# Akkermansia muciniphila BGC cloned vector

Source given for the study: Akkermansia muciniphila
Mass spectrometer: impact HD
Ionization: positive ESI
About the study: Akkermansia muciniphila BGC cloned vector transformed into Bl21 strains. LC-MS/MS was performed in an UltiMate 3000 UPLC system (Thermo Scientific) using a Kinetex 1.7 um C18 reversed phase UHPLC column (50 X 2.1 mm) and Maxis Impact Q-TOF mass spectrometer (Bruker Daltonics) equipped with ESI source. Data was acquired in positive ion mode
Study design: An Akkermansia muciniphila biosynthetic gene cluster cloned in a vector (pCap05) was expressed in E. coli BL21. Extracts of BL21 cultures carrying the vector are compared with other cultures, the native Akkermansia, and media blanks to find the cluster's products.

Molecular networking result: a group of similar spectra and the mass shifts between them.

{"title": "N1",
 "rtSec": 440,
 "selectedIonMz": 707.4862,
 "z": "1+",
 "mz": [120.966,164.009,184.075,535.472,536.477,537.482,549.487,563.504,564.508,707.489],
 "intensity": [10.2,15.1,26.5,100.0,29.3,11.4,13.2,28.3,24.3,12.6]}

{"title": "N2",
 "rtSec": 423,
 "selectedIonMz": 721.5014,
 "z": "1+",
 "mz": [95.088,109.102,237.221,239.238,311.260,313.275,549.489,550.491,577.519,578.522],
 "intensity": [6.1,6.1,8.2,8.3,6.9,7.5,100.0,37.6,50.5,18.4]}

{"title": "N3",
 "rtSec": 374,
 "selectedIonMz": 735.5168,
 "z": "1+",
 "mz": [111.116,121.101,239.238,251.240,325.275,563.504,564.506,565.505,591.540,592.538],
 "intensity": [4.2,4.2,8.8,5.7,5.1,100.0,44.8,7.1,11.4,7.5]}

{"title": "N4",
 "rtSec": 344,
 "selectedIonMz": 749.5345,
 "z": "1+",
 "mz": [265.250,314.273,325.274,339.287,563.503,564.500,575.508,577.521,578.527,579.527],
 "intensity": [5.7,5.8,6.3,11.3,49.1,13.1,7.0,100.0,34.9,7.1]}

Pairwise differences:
N2 to N3: +14.015, +CH2
N3 to N4: +14.018, +CH2
N1 to N2: +14.015, +CH2

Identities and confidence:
N3: Ion C39H76O10P+, likely [M+H]+ of C39H75O10P; structure open.
N2: Ion C38H74O10P+, likely [M+H]+ of C38H73O10P; structure open.
N4: Ion C40H78O10P+, likely [M+H]+ of C40H77O10P; structure open.
N1: Tentative composition C37H72O10P+.
